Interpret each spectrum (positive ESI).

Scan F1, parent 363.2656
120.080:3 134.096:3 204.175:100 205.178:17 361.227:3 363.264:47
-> C21H35N2O3+; most likely C21H34N2O3 as [M+H]+. No structure assigned. Likely class: Carboxylic acids and derivatives. RT = 404 s.
Candidates for C21H34N2O3 [M+H]+, with the chance of each: CCCCCCNC(Cc1ccccc1)C(=O)NC(CC(C)C)C(=O)O (in silico): 12%; something else: 88%
Peak assignments: 204.175 C14H22N+ (loss of C7H13NO3); 363.264 precursor

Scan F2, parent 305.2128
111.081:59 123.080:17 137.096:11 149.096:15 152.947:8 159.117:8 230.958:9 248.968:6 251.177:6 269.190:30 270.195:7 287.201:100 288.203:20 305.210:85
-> C19H29O3+; most likely C19H28O3 as [M+H]+. No structure assigned. RT = 408 s.
Candidates for C19H28O3 [M+H]+, with the chance of each: CC1=C2CCC34CC(CCC3C2(C)CCC1=O)C(O)(CO)C4: 35%; something else: 65%
Peak assignments: 111.081 C7H11O+ (loss of C12H18O2); 123.080 C8H11O+ (loss of C11H18O2); 137.096 C9H13O+ (loss of C10H16O2); 149.096 C10H13O+ (loss of C9H16O2); 159.117 C12H15+ (loss of C7H14O3); 269.190 C19H25O+ (loss of 2 H2O); 287.201 C19H27O2+ (loss of H2O); 305.210 precursor

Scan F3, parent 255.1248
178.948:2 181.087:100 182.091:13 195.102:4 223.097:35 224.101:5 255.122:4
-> C13H19O5+; most likely C13H18O5 as [M+H]+. No structure assigned. RT = 416 s.
Peak assignments: 181.087 C10H13O3+ (loss of C3H6O2); 223.097 C12H15O4+ (loss of CH4O); 255.122 precursor

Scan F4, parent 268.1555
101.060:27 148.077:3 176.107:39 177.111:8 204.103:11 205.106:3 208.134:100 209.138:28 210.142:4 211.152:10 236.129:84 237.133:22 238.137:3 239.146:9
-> C14H22NO4+; most likely C14H21NO4 as [M+H]+. No structure assigned. RT = 421 s.
Peak assignments: 101.060 C5H9O2+ (loss of C9H13NO2); 176.107 C11H14NO+ (loss of C3H8O3); 204.103 C12H14NO2+ (loss of C2H8O2); 208.134 C12H18NO2+ (loss of C2H4O2); 236.129 C13H18NO3+ (loss of CH4O)

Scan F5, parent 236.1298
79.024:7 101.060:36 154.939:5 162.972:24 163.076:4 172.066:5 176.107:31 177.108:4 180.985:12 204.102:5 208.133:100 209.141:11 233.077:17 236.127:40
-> The ion is C13H18NO3+. RT = 423 s.
Peak assignments: 101.060 C5H9O2+ (loss of C8H9NO); 163.076 C10H11O2+ (loss of C3H7NO); 176.107 C11H14NO+ (loss of C2H4O2); 204.102 C12H14NO2+ (loss of CH4O); 208.133 C12H18NO2+ (loss of CO); 236.127 precursor

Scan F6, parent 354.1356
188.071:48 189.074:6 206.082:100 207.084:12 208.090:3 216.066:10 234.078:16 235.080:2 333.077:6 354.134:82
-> The ion is C20H20NO5+. Likely class: Isoquinolines and derivatives. RT = 424 s.
Peak assignments: 188.071 C11H10NO2+ (loss of C9H10O3); 206.082 C11H12NO3+ (loss of C9H8O2); 216.066 C12H10NO3+ (loss of C8H10O2); 354.134 precursor

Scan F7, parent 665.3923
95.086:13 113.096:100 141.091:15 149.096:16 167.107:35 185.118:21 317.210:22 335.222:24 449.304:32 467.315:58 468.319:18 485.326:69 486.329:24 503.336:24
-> The ion is C36H57O11+. Likely class: Steroids and steroid derivatives. RT = 426 s.
Peak assignments: 95.086 C7H11+; 113.096 C7H13O+; 141.091 C8H13O2+; 149.096 C10H13O+; 167.107 C10H15O2+; 185.118 C10H17O3+; 317.210 C20H29O3+; 335.222 C20H31O4+; 467.315 C30H43O4+ (loss of C6H14O7); 485.326 C30H45O5+ (loss of C6H12O6); 503.336 C30H47O6+ (loss of C6H10O5)

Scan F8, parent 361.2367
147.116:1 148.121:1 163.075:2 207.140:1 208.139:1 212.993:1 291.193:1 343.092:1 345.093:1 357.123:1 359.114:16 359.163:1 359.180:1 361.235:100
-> Not annotated. RT = 439 s

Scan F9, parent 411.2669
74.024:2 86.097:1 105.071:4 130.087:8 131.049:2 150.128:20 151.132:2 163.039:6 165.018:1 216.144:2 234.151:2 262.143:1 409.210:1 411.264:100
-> Formula C25H34N2O3 ([M+H]+), rings plus double bonds: 10. No structure assigned. RT = 440 s.
Peak assignments: 74.024 C2H4NO2+; 86.097 C5H12N+; 105.071 C8H9+; 130.087 C6H12NO2+; 131.049 C9H7O+; 150.128 C10H16N+; 163.039 C9H7O3+; 262.143 C15H20NO3+ (loss of C10H15N); 411.264 precursor

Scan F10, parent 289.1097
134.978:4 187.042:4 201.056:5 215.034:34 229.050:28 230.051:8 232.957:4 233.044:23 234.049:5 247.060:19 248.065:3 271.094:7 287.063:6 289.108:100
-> The ion is C16H17O5+. RT = 441 s.
Candidates for C16H16O5 [M+H]+, with the chance of each: COc1ccc(OC)c2c1C(=O)C(=O)C1=C2OC(C)CC1: 15%; COc1ccc(OC)c2c1C(=O)C1=C(OC(C)CC1)C2=O: 4%; something else: 81%
Peak assignments: 201.056 C12H9O3+ (loss of C4H8O2); 215.034 C12H7O4+ (loss of C4H10O); 229.050 C13H9O4+ (loss of C3H8O); 233.044 C12H9O5+ (loss of C4H8); 247.060 C13H11O5+ (loss of C3H6); 289.108 precursor

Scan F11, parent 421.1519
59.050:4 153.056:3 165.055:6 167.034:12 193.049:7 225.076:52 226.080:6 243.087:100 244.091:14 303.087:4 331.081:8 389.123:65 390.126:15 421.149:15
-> Putatively methyl 3,5-dimethoxy-2-[5-methoxy-6-(2-methoxypropyl)-4-oxopyran-3-carbonyl]benzoate (C21H24O9, [M+H]+): COC(=O)c1cc(OC)cc(OC)c1C(=O)c1coc(CC(C)OC)c(OC)c1=O. Compound class: Organooxygen compounds. RT = 449 s.
Peak assignments: 153.056 C8H9O3+; 165.055 C9H9O3+; 167.034 C8H7O4+; 193.049 C10H9O4+; 225.076 C11H13O5+ (loss of C10H12O4); 243.087 C11H15O6+ (loss of C10H10O3); 303.087 C16H15O6+ (loss of C5H10O3); 331.081 C17H15O7+ (loss of C4H10O2); 389.123 C20H21O8+ (loss of CH4O); 421.149 precursor

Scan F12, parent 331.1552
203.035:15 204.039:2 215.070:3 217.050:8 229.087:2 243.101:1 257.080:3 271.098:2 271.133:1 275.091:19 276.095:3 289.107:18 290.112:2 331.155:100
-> C19H23O5+; most likely C19H22O5 as [M+H]+. No structure assigned. Likely class: Coumarins and derivatives. RT = 450 s.
Peak assignments: 203.035 C11H7O4+ (loss of C8H16O); 215.070 C13H11O3+ (loss of C6H12O2); 217.050 C12H9O4+ (loss of C7H14O); 229.087 C14H13O3+ (loss of C5H10O2); 271.098 C16H15O4+ (loss of C3H8O); 271.133 C17H19O3+ (loss of C2H4O2); 275.091 C15H15O5+ (loss of C4H8); 289.107 C16H17O5+ (loss of C3H6); 331.155 precursor

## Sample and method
Instrument: Maxis II HD Bruker q-TOF
Study design: A spectral library dataset of NIH natural products plate 15 acquired with different MS/MS precursor filtering (isolation) windows from 0.5 to 10 Da. The design tests how window width affects acquisition; blanks are included.
Preparation in this study: Natural product library plate 15 injected at 5 or 10 uL; Bruker Maxis II HD q-TOF, data-dependent MS/MS with varied filtering windows.
This injection: method: filtering window 9 Da; material: NIH natural products library plate 15
Project: Filtering window from 0.5 to 10 Da - NIH natural products plate 15
